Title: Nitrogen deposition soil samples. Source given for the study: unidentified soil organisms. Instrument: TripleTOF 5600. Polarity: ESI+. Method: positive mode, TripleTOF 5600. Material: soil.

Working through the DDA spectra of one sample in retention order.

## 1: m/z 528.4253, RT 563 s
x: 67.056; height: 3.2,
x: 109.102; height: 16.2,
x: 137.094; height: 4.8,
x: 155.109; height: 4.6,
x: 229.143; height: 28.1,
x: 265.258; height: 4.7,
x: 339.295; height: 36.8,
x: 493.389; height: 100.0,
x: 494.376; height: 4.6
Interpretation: Fragment formulas: 493.389 C30H53O5+, 229.143 C12H21O4+, 109.102 C8H13+. C30H58NO6+; most likely C30H54O6 as [M+NH4]+. No structure assigned. Class: Glycerolipids. Confidence 0.96.

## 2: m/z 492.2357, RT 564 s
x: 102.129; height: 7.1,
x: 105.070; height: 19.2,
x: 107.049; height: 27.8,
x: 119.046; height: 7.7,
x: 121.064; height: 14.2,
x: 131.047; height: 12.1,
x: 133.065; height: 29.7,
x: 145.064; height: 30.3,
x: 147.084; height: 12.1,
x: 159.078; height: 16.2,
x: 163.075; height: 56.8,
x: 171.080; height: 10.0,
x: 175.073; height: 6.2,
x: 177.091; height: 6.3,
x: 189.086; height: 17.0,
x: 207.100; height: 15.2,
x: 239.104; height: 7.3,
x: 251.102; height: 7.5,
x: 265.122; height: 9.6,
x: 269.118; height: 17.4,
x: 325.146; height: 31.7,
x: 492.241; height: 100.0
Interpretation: Ion formula C29H34NO6+; adduct and structure open. Confidence 0.99.

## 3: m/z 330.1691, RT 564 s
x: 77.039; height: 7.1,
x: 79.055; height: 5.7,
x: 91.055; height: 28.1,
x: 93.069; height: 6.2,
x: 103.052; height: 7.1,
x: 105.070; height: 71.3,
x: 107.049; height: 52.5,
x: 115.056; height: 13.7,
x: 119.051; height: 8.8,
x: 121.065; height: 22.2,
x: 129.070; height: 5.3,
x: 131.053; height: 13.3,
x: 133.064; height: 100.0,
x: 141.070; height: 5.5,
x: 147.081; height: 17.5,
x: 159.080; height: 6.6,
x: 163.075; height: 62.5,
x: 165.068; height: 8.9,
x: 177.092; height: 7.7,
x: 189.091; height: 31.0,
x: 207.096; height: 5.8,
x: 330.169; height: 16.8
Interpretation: Characteristic ions: 107.049 hydroxybenzyl. C19H20O4, [M+NH4]+: 2,2`-{Methylenebis[(4,1-phenylene)oxymethylene]}bis(oxirane) or an isomer (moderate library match). c1cc(Cc2ccc(OCC3CO3)cc2)ccc1OCC1CO1

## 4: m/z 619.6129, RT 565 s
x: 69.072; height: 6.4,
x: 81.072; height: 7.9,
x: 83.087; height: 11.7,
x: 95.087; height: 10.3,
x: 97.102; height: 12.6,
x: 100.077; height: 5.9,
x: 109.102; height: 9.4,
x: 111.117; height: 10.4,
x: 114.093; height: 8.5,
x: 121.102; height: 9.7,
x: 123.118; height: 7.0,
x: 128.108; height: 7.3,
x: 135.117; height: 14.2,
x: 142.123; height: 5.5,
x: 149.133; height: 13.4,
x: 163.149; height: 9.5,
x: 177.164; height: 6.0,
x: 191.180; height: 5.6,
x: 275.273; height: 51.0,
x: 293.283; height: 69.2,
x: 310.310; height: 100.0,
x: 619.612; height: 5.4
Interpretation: Fragments: 310.310 C20H40NO+, 293.283 C20H37O+, 275.273 C20H35+, 149.133 C11H17+, 135.117 C10H15+, 97.102 C7H13+. Ion formula C40H79N2O2+; adduct and structure open. Confidence 0.93.

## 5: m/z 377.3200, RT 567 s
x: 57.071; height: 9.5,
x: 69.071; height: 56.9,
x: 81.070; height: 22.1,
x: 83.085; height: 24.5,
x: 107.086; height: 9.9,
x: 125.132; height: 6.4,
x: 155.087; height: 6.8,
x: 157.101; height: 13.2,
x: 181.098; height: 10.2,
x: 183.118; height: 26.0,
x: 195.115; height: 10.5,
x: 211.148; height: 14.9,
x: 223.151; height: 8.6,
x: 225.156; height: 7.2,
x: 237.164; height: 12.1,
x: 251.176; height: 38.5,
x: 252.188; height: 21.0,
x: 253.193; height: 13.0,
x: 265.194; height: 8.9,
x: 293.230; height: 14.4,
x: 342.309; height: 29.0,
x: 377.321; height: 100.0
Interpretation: Peaks explained: 211.148 C16H19+, 83.085 C6H11+, 81.070 C6H9+, 69.071 C5H9+. Ion formula C28H41+; adduct and structure open. Confidence 0.96.

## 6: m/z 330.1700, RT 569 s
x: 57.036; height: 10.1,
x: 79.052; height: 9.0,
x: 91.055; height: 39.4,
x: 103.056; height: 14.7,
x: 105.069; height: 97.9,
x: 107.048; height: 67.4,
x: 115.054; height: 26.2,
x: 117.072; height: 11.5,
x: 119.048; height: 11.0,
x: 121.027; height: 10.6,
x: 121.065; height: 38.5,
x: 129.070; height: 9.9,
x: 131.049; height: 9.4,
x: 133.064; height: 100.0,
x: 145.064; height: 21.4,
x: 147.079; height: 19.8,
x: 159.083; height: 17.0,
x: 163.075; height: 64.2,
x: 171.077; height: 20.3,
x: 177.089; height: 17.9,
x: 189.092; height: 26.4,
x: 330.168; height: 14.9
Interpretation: Assigned ions: 133.064 C9H9O+, 107.048 C7H7O+. Formula C19H20O4, ion [M+NH4]+. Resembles 2,2`-{Methylenebis[(4,1-phenylene)oxymethylene]}bis(oxirane) (c1cc(OCC2CO2)ccc1Cc1ccc(OCC2CO2)cc1) but not peak for peak; possibly an isomer.

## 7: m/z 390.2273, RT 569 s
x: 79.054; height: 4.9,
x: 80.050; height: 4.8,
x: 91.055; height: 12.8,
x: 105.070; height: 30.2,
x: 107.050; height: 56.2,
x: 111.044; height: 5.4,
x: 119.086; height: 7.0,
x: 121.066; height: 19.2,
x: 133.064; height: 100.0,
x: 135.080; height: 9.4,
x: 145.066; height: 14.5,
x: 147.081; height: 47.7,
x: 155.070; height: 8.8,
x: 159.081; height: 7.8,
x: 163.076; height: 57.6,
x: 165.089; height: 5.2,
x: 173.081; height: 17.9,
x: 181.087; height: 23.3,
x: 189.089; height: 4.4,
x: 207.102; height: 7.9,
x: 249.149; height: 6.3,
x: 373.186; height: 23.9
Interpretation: Assigned ions: 163.076 C10H11O2+, 147.081 C10H11O+, 133.064 C9H9O+, 107.050 C7H7O+. Ion formula C22H32NO5+; adduct and structure open. Confidence 0.99.

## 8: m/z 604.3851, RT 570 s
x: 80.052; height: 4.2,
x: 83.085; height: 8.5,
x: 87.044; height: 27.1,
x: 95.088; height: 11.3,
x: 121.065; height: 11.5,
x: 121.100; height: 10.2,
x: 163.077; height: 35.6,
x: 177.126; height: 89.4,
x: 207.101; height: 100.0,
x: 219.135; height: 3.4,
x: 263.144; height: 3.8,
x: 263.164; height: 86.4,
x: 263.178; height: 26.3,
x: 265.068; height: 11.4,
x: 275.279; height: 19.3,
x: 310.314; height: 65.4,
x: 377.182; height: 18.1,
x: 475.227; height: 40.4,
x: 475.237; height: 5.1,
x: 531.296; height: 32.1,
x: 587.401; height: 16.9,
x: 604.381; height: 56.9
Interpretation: Peaks explained: 531.296 C30H43O8+, 263.164 C16H23O3+, 207.101 C12H15O3+, 87.044 C4H7O2+. [M+NH4]+ of C34H50O8: Cc1cc(CCC(=O)OCCOCCOCCOC(=O)CCc2cc(C)c(O)c(C(C)(C)C)c2)cc(C(C)(C)C)c1O, or an isomer much like it. Class: Benzene and substituted derivatives. Confidence 0.92.
Chance of each structure for C34H50O8 [M+NH4]+: Cc1cc(CCC(=O)OCCOCCOCCOC(=O)CCc2cc(C)c(O)c(C(C)(C)C)c2)cc(C(C)(C)C)c1O, p=0.38; Cc1cc(O)c(C(C)(C)C)cc1CCC(=O)OCCOCCOCCOC(=O)CCc1cc(C(C)(C)C)c(O)cc1C, p=0.05; not listed, p=0.57

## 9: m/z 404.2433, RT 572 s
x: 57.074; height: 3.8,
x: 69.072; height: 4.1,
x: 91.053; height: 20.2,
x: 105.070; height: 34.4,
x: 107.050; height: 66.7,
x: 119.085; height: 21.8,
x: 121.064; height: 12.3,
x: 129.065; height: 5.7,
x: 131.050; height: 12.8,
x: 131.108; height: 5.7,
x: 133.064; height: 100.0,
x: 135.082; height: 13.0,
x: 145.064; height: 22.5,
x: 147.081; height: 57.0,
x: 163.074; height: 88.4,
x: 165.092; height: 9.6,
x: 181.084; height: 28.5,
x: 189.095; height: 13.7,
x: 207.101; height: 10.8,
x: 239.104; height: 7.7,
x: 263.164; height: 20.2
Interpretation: Main product ions: 147.081 C10H11O+, 133.064 C9H9O+, 107.050 C7H7O+. Ion formula C23H34NO5+; adduct and structure open. Confidence 0.98.

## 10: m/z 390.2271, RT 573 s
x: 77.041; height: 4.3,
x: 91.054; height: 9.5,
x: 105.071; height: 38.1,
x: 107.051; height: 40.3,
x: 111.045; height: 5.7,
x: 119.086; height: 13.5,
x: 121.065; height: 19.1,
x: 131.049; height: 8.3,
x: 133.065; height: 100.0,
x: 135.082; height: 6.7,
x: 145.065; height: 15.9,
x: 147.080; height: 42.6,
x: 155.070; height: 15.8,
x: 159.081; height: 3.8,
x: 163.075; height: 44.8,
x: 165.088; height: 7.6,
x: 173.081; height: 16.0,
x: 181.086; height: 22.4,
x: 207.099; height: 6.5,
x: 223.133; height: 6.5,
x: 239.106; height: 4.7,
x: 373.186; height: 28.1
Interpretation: Peaks explained: 163.075 C10H11O2+, 147.080 C10H11O+, 133.065 C9H9O+, 105.071 C8H9+. Ion formula C22H32NO5+; adduct and structure open. Confidence 0.99.

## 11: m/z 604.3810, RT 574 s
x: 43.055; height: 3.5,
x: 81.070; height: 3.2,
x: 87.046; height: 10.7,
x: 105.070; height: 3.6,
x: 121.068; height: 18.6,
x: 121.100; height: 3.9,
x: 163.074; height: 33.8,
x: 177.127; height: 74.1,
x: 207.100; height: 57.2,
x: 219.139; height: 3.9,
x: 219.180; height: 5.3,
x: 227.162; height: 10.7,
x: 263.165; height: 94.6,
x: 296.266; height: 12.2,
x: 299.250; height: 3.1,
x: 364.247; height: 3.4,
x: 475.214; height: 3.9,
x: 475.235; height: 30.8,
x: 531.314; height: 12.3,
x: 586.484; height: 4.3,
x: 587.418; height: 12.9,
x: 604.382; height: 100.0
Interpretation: Fragment formulas: 475.235 C26H35O8+, 263.165 C16H23O3+, 219.139 C14H19O2+, 177.127 C12H17O+, 163.074 C10H11O2+, 121.100 C9H13+. [M+NH4]+ of C34H50O8: Cc1cc(CCC(=O)OCCOCCOCCOC(=O)CCc2cc(C)c(O)c(C(C)(C)C)c2)cc(C(C)(C)C)c1O, or an isomer much like it. Confidence 0.92.
Chance of each structure for C34H50O8 [M+NH4]+: Cc1cc(CCC(=O)OCCOCCOCCOC(=O)CCc2cc(C)c(O)c(C(C)(C)C)c2)cc(C(C)(C)C)c1O, p=0.39; Cc1cc(O)c(C(C)(C)C)cc1CCC(=O)OCCOCCOCCOC(=O)CCc1cc(C(C)(C)C)c(O)cc1C, p=0.05; not listed, p=0.56

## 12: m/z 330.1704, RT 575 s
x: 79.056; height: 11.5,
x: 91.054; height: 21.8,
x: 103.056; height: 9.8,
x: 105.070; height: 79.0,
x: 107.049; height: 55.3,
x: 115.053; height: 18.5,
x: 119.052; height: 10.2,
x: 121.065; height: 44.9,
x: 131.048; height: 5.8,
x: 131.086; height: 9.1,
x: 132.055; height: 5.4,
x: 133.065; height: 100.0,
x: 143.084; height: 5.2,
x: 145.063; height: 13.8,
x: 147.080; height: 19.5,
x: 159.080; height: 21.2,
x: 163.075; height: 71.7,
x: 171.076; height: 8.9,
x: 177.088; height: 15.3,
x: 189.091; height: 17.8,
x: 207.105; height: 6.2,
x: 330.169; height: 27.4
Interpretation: Diagnostic: 107.049 hydroxybenzyl, 91.054 benzyl/tropylium. [M+NH4]+ of C19H20O4. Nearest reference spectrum 2,2`-{Methylenebis[(4,1-phenylene)oxymethylene]}bis(oxirane), c1cc(OCC2CO2)ccc1Cc1ccc(OCC2CO2)cc1; the fit is partial, so an isomer is as likely.

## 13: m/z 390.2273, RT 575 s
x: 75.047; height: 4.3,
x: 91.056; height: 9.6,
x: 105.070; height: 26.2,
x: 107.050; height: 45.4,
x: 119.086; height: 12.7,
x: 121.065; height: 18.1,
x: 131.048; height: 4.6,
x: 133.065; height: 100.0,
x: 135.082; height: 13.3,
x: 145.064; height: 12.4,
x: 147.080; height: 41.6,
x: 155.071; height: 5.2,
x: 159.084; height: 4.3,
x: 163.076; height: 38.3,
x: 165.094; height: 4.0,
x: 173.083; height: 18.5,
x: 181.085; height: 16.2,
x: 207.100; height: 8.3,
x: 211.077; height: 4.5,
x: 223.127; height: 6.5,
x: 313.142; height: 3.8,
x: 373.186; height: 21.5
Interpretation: Peaks explained: 133.065 C9H9O+, 107.050 C7H7O+. Ion formula C22H32NO5+; adduct and structure open. Confidence 0.99.

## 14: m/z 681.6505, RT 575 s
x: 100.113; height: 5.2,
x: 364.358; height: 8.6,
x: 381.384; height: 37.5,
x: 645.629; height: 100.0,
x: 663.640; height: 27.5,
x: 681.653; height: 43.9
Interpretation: Fragment formulas: 663.640 C42H83N2O3+, 645.629 C42H81N2O2+, 381.384 C24H49N2O+. C42H85N2O4+; most likely C42H84N2O4 as [M+H]+. No structure assigned. Class: Fatty Acyls. Confidence 0.98.
Chance of each structure for C42H84N2O4 [M+H]+: CCCCCCC(O)CCCCCCCCCCC(=O)NCCCCCCNC(=O)CCCCCCCCCCC(O)CCCCCC, p=0.46; CCCCCCCCC(O)CCCCCCCCC(=O)NCCCCCCNC(=O)CCCCCCCCC(O)CCCCCCCC, p=0.05; not listed, p=0.49

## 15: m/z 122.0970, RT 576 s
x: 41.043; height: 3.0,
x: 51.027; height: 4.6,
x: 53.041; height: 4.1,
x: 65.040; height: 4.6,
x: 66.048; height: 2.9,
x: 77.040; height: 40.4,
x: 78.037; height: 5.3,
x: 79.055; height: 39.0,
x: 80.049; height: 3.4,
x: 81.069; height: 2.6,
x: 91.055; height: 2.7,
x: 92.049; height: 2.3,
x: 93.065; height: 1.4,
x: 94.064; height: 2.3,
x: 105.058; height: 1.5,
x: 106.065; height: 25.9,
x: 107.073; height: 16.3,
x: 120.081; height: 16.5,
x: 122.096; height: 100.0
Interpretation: Assigned ions: 106.065 C7H8N+, 80.049 C5H6N+, 79.055 C6H7+, 77.040 C6H5+. C8H12N+; most likely C8H11N as [M+H]+. No structure assigned. Confidence 0.99.
Chance of each structure for C8H11N [M+H]+: 2,4,6-Trimethylpyridine, Cc1cc(C)nc(C)c1, p=0.28; 2,3,6-trimethylpyridine, Cc1ccc(C)c(C)n1, p=0.06; 2,3,5-Trimethylpyridine, Cc1cnc(C)c(C)c1, p=0.04; not listed, p=0.62

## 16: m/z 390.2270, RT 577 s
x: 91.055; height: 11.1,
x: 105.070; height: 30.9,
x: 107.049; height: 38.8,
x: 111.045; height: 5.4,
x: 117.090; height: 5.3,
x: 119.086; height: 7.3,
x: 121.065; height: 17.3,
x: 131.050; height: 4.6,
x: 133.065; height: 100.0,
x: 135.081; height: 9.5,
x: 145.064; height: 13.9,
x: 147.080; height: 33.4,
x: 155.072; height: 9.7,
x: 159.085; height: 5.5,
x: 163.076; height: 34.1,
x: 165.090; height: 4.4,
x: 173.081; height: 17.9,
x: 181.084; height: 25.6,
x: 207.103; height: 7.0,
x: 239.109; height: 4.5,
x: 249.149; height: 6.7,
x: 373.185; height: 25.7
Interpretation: Assigned ions: 163.076 C10H11O2+, 147.080 C10H11O+, 133.065 C9H9O+, 107.049 C7H7O+. Ion formula C22H32NO5+; adduct and structure open. Confidence 0.99.

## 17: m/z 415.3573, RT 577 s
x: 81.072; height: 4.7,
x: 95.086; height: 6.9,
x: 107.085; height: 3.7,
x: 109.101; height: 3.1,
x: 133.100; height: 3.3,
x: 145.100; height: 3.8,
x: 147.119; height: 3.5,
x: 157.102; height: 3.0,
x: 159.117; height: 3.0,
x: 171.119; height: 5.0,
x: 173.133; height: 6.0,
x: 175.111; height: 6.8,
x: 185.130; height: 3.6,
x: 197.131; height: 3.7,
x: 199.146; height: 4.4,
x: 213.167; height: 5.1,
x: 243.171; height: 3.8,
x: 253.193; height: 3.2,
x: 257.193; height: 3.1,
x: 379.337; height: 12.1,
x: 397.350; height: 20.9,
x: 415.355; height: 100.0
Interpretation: Peaks explained: 397.350 C28H45O+, 379.337 C28H43+, 95.086 C7H11+. Ion formula C28H47O2+; adduct and structure open. Confidence 0.99.
Chance of each structure for C28H46O2 [M+H]+: CC(C)CCCC(C)C1CCC2C3C(C=O)C=C4CC(O)CCC4(C)C3CCC12C, p=0.14; CC(C)CCCC(C)C1CCC2C3CC=C4CC(O)CC(C=O)C4(C)C3CCC12C, p=0.06; CC(C)CCCC(C)C1CCC2C3C(O)CC4=CC(C=O)CCC4(C)C3CCC12C, p=0.04; not listed, p=0.76

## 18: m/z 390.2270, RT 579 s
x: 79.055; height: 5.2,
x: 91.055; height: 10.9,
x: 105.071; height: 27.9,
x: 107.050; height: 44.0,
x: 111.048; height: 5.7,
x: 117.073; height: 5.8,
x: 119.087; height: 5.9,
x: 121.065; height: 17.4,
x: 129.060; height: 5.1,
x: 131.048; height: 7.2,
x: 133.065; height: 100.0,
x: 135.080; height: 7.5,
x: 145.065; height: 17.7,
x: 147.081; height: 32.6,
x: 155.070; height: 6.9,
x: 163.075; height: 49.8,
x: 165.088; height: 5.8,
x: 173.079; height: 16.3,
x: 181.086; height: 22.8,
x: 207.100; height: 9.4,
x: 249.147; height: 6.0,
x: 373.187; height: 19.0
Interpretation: Ion formula C22H32NO5+; adduct and structure open. Confidence 0.99.

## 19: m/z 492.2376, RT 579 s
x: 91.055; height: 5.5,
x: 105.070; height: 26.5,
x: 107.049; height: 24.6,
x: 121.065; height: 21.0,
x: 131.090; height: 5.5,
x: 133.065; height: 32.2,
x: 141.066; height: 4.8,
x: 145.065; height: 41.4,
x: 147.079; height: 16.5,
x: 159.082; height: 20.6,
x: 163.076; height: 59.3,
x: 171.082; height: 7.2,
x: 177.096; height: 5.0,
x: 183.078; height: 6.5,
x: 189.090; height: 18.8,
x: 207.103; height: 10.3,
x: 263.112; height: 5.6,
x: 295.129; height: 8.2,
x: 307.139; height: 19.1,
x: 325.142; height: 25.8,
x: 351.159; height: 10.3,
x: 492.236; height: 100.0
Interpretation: Fragment formulas: 163.076 C10H11O2+, 145.065 C10H9O+. Ion formula C29H34NO6+; adduct and structure open. Confidence 0.99.

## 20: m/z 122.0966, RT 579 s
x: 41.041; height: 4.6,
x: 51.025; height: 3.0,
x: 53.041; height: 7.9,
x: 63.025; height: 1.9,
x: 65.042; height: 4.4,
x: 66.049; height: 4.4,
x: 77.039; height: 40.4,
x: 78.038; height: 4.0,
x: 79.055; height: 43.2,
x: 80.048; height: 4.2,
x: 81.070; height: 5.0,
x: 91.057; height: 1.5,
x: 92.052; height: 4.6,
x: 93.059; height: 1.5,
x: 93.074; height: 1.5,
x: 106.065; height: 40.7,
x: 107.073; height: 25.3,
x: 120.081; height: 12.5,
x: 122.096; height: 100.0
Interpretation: Peaks explained: 106.065 C7H8N+, 81.070 C6H9+, 79.055 C6H7+, 77.039 C6H5+. C8H12N+; most likely C8H11N as [M+H]+. No structure assigned. Confidence 1.00.
Chance of each structure for C8H11N [M+H]+: 2,4,6-Trimethylpyridine, Cc1cc(C)nc(C)c1, p=0.28; 2,3,6-trimethylpyridine, Cc1ccc(C)c(C)n1, p=0.06; 2,3,5-Trimethylpyridine, Cc1cnc(C)c(C)c1, p=0.04; not listed, p=0.62
